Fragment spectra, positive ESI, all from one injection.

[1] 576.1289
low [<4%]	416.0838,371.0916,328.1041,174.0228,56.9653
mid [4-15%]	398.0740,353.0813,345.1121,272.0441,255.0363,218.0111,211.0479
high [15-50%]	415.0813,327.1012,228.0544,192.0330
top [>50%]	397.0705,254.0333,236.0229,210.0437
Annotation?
No annotation. RT 80 s.

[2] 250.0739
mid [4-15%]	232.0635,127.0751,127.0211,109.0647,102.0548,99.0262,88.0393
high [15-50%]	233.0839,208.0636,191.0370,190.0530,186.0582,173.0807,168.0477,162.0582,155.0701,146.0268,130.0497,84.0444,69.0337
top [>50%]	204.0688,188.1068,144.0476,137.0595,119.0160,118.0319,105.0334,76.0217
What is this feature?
Ion C9H16NO5S+, likely [M+H]+ of C9H15NO5S; structure open. Likely class: Carboxylic acids and derivatives. (p = 0.97). RT 64 s.
Annotated peaks: m/z 232.0635 C9H14NO4S+ loss of H2O; m/z 208.0636 C7H14NO4S+ loss of C2H2O; m/z 204.0688 C8H14NO3S+ loss of CH2O2; m/z 191.0370 C7H11O4S+ loss of C2H5NO; m/z 190.0530 C7H12NO3S+ loss of C2H4O2; m/z 186.0582 C8H12NO2S+ loss of CH2O2 + H2O; m/z 173.0807 C8H13O4+ loss of CH3NOS; m/z 168.0477 C8H10NOS+ loss of CH6O4; m/z 162.0582 C6H12NO2S+ loss of C3H4O3; m/z 155.0701 C8H11O3+ loss of CH5NO2S; m/z 146.0268 C5H8NO2S+; m/z 144.0476 C6H10NOS+; m/z 137.0595 C8H9O2+; m/z 130.0497 C5H8NO3+; m/z 127.0751 C7H11O2+; m/z 127.0211 C6H7OS+; m/z 119.0160 C4H7O2S+; m/z 118.0319 C4H8NOS+; m/z 109.0647 C7H9O+; m/z 105.0334 C7H5O+; m/z 102.0548 C4H8NO2+; m/z 99.0262 C5H7S+; m/z 88.0393 C3H6NO2+; m/z 84.0444 C4H6NO+; m/z 76.0217 C2H6NS+; m/z 69.0337 C4H5O+
Possible structures for C9H15NO5S [M+H]+ (probability): CC(=O)NC(CSCC(C)C(=O)O)C(=O)O: 0.15; 3-[(2R)-2-acetamido-2-carboxyethyl]sulfanylbutanoic acid, CC(=O)NC(CSC(C)CC(=O)O)C(=O)O: 0.10; not listed: 0.75

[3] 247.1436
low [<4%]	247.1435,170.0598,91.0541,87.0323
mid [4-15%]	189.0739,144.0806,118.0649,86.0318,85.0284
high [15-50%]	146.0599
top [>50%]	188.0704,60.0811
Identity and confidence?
[M+H]+, C14H18N2O2, C[N+](C)(C)C(Cc1c[nH]c2ccccc12)C(=O)[O-], Hypaphorine [level 2] Isomers are not excluded. (Carboxylic acids and derivatives). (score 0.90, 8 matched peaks). RT 70 s.
Annotated peaks: m/z 247.1435 C14H19N2O2+ (precursor); m/z 188.0704 C11H10NO2+ loss of C3H9N; m/z 170.0598 C11H8NO+ loss of C3H11NO; m/z 146.0599 C9H8NO+; m/z 144.0806 C10H10N+; m/z 118.0649 C8H8N+ from *c1c[nH]c2ccccc12; m/z 60.0811 C3H10N+ protonated trimethylamine

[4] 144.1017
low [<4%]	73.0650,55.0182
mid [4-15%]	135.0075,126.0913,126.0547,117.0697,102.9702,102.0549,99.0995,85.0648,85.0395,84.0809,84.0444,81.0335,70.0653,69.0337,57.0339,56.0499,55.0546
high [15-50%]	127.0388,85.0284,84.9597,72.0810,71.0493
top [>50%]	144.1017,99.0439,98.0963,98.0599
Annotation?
Composition C7H14NO2+; not identified further. Possibly formed in the source. (p = 1.00). RT 81 s.
Annotated peaks: m/z 144.1017 C7H14NO2+ (precursor); m/z 126.0913 C7H12NO+ loss of H2O; m/z 102.0549 C4H8NO2+ loss of C3H6; m/z 99.0439 C5H7O2+ loss of C2H7N; m/z 98.0963 C6H12N+ loss of CH2O2; m/z 98.0599 C5H8NO+ loss of C2H6O; m/z 85.0648 C5H9O+ loss of C2H5NO; m/z 85.0284 C4H5O2+ loss of C3H9N; m/z 84.0809 C5H10N+ loss of C2H4O2; m/z 84.0444 C4H6NO+ loss of C3H8O; m/z 81.0335 C5H5O+ loss of C2H9NO; m/z 72.0810 C4H10N+ loss of C3H4O2; m/z 71.0493 C4H7O+ loss of C3H7NO; m/z 70.0653 C4H8N+ loss of C3H6O2; m/z 69.0337 C4H5O+ loss of C3H9NO; m/z 57.0339 C3H5O+ loss of C4H9NO; m/z 56.0499 C3H6N+ loss of C4H8O2; m/z 55.0546 C4H7+ loss of C3H7NO2

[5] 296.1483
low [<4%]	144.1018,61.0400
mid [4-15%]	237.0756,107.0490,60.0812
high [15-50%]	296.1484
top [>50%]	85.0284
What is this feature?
Composition C15H22NO5+; not identified further. Likely class: Fatty Acyls. (p = 1.00). RT 63 s.
Annotated peaks: m/z 296.1484 C15H22NO5+ (precursor); m/z 237.0756 C12H13O5+ loss of C3H9N; m/z 107.0490 C7H7O+; m/z 85.0284 C4H5O2+; m/z 60.0812 C3H10N+
Possible structures for C15H21NO5 [M+H]+ (probability): 4-hydroxyphenylacetoylcarnitine, C[N+](C)(C)CC(CC(=O)[O-])OC(=O)Cc1ccc(O)cc1: 0.28; C[N+](C)(C)CC(CC(=O)[O-])OC(=O)Cc1cccc(O)c1 (in silico): 0.03; not listed: 0.69

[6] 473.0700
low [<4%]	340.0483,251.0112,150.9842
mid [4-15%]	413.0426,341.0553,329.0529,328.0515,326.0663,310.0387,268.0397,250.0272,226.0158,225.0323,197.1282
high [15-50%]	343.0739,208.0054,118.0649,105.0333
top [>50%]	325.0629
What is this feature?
Not annotated. RT 79 s.

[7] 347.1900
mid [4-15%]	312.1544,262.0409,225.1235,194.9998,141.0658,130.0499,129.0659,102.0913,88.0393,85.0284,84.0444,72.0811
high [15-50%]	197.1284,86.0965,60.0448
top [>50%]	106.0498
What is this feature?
Ion C14H27N4O6+, likely [M+NH4]+ of C14H23N3O6; structure open. (p = 0.99). RT 66 s.
Annotated peaks: m/z 312.1544 C14H22N3O5+ loss of H2O + NH3; m/z 225.1235 C11H17N2O3+; m/z 197.1284 C10H17N2O2+; m/z 141.0658 C6H9N2O2+; m/z 130.0499 C5H8NO3+; m/z 129.0659 C5H9N2O2+; m/z 106.0498 C3H8NO3+; m/z 102.0913 C5H12NO+; m/z 88.0393 C3H6NO2+; m/z 86.0965 C5H12N+; m/z 85.0284 C4H5O2+; m/z 84.0444 C4H6NO+; m/z 72.0811 C4H10N+; m/z 60.0448 C2H6NO+
Possible structures (probability): Gln-Ile-Ser, CCC(C)C(NC(=O)C(N)CCC(N)=O)C(=O)NC(CO)C(=O)O as [M+H]+: 0.05; Gln-Leu-Ser, CC(C)CC(NC(=O)C(N)CCC(N)=O)C(=O)NC(CO)C(=O)O as [M+H]+: 0.05; CC(C)CC(NC(=O)C1CCC(=O)N1)C(=O)NC(CO)C(=O)O as [M+NH4]+ (in silico): 0.04; not listed: 0.86

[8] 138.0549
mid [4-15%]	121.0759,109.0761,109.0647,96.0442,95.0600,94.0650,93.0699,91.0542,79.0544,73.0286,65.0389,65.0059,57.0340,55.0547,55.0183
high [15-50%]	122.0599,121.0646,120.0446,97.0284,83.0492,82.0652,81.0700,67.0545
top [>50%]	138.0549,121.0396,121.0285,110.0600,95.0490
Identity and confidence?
Composition C7H8NO2+; not identified further. (p = 0.98). RT 74 s.
Annotated peaks: m/z 138.0549 C7H8NO2+ (precursor); m/z 121.0285 C7H5O2+ loss of NH3; m/z 120.0446 C7H6NO+ loss of H2O; m/z 110.0600 C6H8NO+ loss of CO; m/z 97.0284 C5H5O2+ loss of C2H3N; m/z 96.0442 C5H6NO+ loss of C2H2O; m/z 95.0490 C6H7O+ loss of HNCO; m/z 94.0650 C6H8N+ loss of CO2; m/z 83.0492 C5H7O+ loss of C2HNO; m/z 82.0652 C5H8N+ loss of C2O2; m/z 79.0544 C6H7+ loss of CHNO2; m/z 73.0286 C3H5O2+ loss of C4H3N; m/z 67.0545 C5H7+ loss of C2HNO2; m/z 65.0389 C5H5+ loss of C2H3NO2; m/z 57.0340 C3H5O+ loss of C4H3NO; m/z 55.0547 C4H7+ loss of C3HNO2; m/z 55.0183 C3H3O+ loss of C4H5NO

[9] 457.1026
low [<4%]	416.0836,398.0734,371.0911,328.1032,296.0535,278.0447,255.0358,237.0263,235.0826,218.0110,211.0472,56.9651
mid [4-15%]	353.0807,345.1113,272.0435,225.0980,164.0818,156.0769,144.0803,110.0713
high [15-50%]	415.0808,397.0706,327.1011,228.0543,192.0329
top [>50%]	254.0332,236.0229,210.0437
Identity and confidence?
No confident match or formula. RT 77 s.

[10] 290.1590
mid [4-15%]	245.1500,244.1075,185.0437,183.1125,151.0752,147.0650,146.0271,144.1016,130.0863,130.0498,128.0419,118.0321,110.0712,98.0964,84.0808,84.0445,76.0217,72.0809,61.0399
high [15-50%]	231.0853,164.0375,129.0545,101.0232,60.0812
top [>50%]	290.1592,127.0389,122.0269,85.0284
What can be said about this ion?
acylcarnitine; CAR 6:1;O2; C13H23NO6; [M+H]+. RT 63 s.
Annotated peaks: m/z 290.1592 C13H24NO6+ (precursor); m/z 231.0853 C10H15O6+ loss of C3H9N; m/z 151.0752 C9H11O2+; m/z 147.0650 C6H11O4+; m/z 144.1016 C7H14NO2+; m/z 130.0863 C6H12NO2+; m/z 130.0498 C5H8NO3+; m/z 129.0545 C6H9O3+; m/z 127.0389 C6H7O3+; m/z 101.0232 C4H5O3+; m/z 98.0964 C6H12N+; m/z 85.0284 C4H5O2+; m/z 84.0808 C5H10N+; m/z 84.0445 C4H6NO+; m/z 72.0809 C4H10N+; m/z 60.0812 C3H10N+

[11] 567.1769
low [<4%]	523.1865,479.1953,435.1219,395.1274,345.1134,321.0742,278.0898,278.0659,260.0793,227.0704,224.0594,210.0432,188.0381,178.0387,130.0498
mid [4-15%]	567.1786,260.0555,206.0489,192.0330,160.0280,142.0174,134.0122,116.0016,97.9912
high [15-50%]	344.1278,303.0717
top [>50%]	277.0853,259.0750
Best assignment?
Not annotated. RT 89 s.

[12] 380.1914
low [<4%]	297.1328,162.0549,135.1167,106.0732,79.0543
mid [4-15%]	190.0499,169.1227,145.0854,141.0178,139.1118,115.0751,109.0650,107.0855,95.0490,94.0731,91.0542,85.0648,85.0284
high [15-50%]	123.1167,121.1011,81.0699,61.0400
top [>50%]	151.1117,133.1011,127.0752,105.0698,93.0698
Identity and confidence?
Ion C16H30NO9+, likely [M+NH4]+ of C16H26O9; structure open. (p = 0.93). RT 73 s.
Annotated peaks: m/z 190.0499 C10H8NO3+; m/z 169.1227 C10H17O2+; m/z 151.1117 C10H15O+; m/z 145.0854 C7H13O3+; m/z 141.0178 C6H5O4+; m/z 139.1118 C9H15O+; m/z 133.1011 C10H13+; m/z 127.0752 C7H11O2+; m/z 123.1167 C9H15+; m/z 121.1011 C9H13+; m/z 115.0751 C6H11O2+; m/z 109.0650 C7H9O+; m/z 107.0855 C8H11+; m/z 105.0698 C8H9+; m/z 95.0490 C6H7O+; m/z 93.0698 C7H9+; m/z 91.0542 C7H7+; m/z 85.0648 C5H9O+; m/z 85.0284 C4H5O2+; m/z 81.0699 C6H9+

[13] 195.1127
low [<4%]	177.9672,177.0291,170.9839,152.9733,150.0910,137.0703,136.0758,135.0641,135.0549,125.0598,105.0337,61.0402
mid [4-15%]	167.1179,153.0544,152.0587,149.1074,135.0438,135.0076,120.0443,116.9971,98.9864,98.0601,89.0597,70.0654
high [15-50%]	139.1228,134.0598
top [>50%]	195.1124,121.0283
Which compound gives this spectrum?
Composition C10H15N2O2+; not identified further. (p = 0.99). RT 69 s.
Annotated peaks: m/z 195.1124 C10H15N2O2+ (precursor); m/z 167.1179 C9H15N2O+ loss of CO; m/z 149.1074 C9H13N2+ loss of CH2O2; m/z 139.1228 C8H15N2+ loss of C2O2; m/z 135.0438 C8H7O2+ loss of C2H8N2; m/z 134.0598 C8H8NO+ loss of C2H7NO; m/z 121.0283 C7H5O2+ loss of C3H10N2; m/z 120.0443 C7H6NO+ loss of C3H9NO; m/z 98.0601 C5H8NO+ loss of C5H7NO; m/z 70.0654 C4H8N+

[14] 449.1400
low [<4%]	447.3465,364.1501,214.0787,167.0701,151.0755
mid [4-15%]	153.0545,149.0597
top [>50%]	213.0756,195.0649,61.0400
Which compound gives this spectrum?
No confident match or formula. RT 68 s.

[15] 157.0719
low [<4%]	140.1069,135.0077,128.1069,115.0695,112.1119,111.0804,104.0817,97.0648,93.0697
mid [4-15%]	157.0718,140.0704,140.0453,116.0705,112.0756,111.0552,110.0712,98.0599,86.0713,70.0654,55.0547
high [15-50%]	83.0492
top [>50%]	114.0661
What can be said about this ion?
Composition C5H9N4O2+; not identified further. (p = 1.00). RT 68 s.
Annotated peaks: m/z 157.0718 C5H9N4O2+ (precursor); m/z 140.0453 C5H6N3O2+ loss of NH3; m/z 114.0661 C4H8N3O+ loss of HNCO; m/z 86.0713 C3H8N3+ loss of C2HNO2; m/z 70.0654 C4H8N+ loss of CHN3O2

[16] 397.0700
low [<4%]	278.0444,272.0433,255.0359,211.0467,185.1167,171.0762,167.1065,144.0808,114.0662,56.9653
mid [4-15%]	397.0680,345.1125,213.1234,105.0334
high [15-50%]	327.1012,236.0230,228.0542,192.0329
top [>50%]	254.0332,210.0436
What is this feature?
Not annotated. RT 78 s.

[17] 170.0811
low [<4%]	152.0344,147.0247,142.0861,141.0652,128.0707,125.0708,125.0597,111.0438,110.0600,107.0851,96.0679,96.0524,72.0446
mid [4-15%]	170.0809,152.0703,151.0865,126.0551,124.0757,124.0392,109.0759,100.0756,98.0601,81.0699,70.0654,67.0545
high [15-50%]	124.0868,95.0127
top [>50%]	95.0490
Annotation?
Ion C8H12NO3+, likely [M+H]+ of C8H11NO3; structure open. (p = 0.70). RT 71 s.
Annotated peaks: m/z 170.0809 C8H12NO3+ (precursor); m/z 152.0703 C8H10NO2+ loss of H2O; m/z 126.0551 C6H8NO2+ loss of C2H4O; m/z 124.0757 C7H10NO+ loss of CH2O2; m/z 124.0392 C6H6NO2+ loss of C2H6O; m/z 100.0756 C5H10NO+ loss of C3H2O2; m/z 98.0601 C5H8NO+ loss of C3H4O2; m/z 95.0490 C6H7O+ loss of C2H5NO2; m/z 95.0127 C5H3O2+ loss of C3H9NO; m/z 81.0699 C6H9+ loss of C2H3NO3; m/z 70.0654 C4H8N+; m/z 67.0545 C5H7+
Possible structures for C8H11NO3 [M+H]+ (probability): 2-[[(2E,4E)-hexa-2,4-dienoyl]amino]acetic acid, CC=CC=CC(=O)NCC(=O)O (in silico): 0.11; not listed: 0.89

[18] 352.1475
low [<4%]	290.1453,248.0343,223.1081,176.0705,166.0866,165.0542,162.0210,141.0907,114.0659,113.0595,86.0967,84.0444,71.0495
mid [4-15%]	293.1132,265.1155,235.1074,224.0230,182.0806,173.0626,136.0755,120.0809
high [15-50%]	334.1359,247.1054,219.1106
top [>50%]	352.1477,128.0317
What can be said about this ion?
Ion C14H23N3NaO6+, likely [M+Na]+ of C14H23N3O6; structure open. (p = 0.93). RT 64 s.
Annotated peaks: m/z 352.1477 C14H23N3NaO6+ (precursor); m/z 334.1359 C14H21N3NaO5+ loss of H2O; m/z 293.1132 C14H17N2O5+ loss of H6NNaO; m/z 265.1155 C11H18N2NaO4+ loss of C3H5NO2; m/z 247.1054 C11H16N2NaO3+; m/z 235.1074 C12H15N2O3+; m/z 219.1106 C10H16N2NaO2+; m/z 182.0806 C9H12NO3+; m/z 136.0755 C8H10NO+; m/z 128.0317 C3H7NNaO3+; m/z 120.0809 C8H10N+; m/z 84.0444 C4H6NO+

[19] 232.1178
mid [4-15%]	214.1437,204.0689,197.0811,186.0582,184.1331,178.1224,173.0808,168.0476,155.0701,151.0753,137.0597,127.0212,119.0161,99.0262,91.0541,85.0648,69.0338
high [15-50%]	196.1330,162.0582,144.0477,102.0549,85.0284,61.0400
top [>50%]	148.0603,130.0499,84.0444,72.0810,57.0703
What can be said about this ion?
Ion C10H18NO5+, likely [M+H]+ of C10H17NO5; structure open. Likely class: Carboxylic acids and derivatives. (p = 0.98). RT 67 s.
Annotated peaks: m/z 197.0811 C10H13O4+ loss of H2O + NH3; m/z 173.0808 C8H13O4+ loss of C2H5NO; m/z 155.0701 C8H11O3+ loss of C2H7NO2; m/z 151.0753 C9H11O2+ loss of CH7NO3; m/z 148.0603 C5H10NO4+ loss of C5H8O; m/z 137.0597 C8H9O2+ loss of C2H9NO3; m/z 130.0499 C5H8NO3+; m/z 102.0549 C4H8NO2+; m/z 91.0541 C7H7+; m/z 85.0648 C5H9O+; m/z 85.0284 C4H5O2+; m/z 84.0444 C4H6NO+; m/z 72.0810 C4H10N+; m/z 69.0338 C4H5O+; m/z 57.0703 C4H9+
Possible structures for C10H17NO5 [M+H]+ (probability): CC(C)CC(=O)NC(CCC(=O)O)C(=O)O: 0.19; 2-(2-methylbutanoylamino)pentanedioic acid, CCC(C)C(=O)NC(CCC(=O)O)C(=O)O: 0.10; not listed: 0.71

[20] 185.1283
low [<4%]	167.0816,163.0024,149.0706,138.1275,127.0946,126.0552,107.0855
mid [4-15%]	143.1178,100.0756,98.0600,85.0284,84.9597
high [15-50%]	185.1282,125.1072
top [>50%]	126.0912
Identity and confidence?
Ion C9H17N2O2+, likely [M+H]+ of C9H16N2O2; structure open. (p = 0.92). RT 66 s.
Annotated peaks: m/z 185.1282 C9H17N2O2+ (precursor); m/z 143.1178 C7H15N2O+ loss of C2H2O; m/z 126.0912 C7H12NO+ loss of C2H5NO; m/z 125.1072 C7H13N2+ loss of C2H4O2; m/z 100.0756 C5H10NO+ loss of C4H7NO; m/z 98.0600 C5H8NO+ loss of C4H9NO; m/z 85.0284 C4H5O2+
Possible structures for C9H16N2O2 [M+H]+ (probability): N-[3-(2-oxopyrrolidin-1-yl)propyl]acetamide, CC(=O)NCCCN1CCCC1=O: 0.48; not listed: 0.52

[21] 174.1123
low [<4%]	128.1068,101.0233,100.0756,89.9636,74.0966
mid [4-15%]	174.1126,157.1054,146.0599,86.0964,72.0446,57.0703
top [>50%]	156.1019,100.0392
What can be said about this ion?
Ion C8H16NO3+, likely [M+H]+ of C8H15NO3; structure open. (p = 0.99). RT 81 s.
Annotated peaks: m/z 174.1126 C8H16NO3+ (precursor); m/z 156.1019 C8H14NO2+ loss of H2O; m/z 100.0392 C4H6NO2+ loss of C4H10O; m/z 86.0964 C5H12N+ loss of C3H4O3; m/z 72.0446 C3H6NO+; m/z 57.0703 C4H9+
Possible structures for C8H15NO3 [M+H]+ (probability): 4-(butylamino)-4-oxobutanoic acid, CCCCNC(=O)CCC(=O)O: 0.10; not listed: 0.90

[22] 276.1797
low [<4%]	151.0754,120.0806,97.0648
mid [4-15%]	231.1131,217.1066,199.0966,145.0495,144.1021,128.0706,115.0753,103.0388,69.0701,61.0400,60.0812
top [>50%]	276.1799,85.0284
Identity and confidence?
[M+H]+ of CAR 6:0;O, C13H25NO5 (rule-based lipid annotation). Only the carbons, unsaturation and extra oxygens of the chain are known. RT 62 s.
Annotated peaks: m/z 276.1799 C13H26NO5+ (precursor); m/z 217.1066 C10H17O5+ loss of C3H9N; m/z 199.0966 C10H15O4+ loss of C3H11NO; m/z 145.0495 C6H9O4+; m/z 144.1021 C7H14NO2+; m/z 128.0706 C6H10NO2+; m/z 115.0753 C6H11O2+; m/z 103.0388 C4H7O3+; m/z 85.0284 C4H5O2+; m/z 69.0701 C5H9+; m/z 60.0812 C3H10N+

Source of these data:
Source: Homo sapiens
MS platform: Q Exactive
Study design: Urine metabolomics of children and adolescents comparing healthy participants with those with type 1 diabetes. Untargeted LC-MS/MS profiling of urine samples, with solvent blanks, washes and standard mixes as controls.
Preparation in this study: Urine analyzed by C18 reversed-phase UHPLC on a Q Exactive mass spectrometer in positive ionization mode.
Sample metadata: material: urine; clinical group: type 1 diabetes; method: C18 RP-UHPLC positive mode, Q Exactive
Project: SEED Grants - - Urine
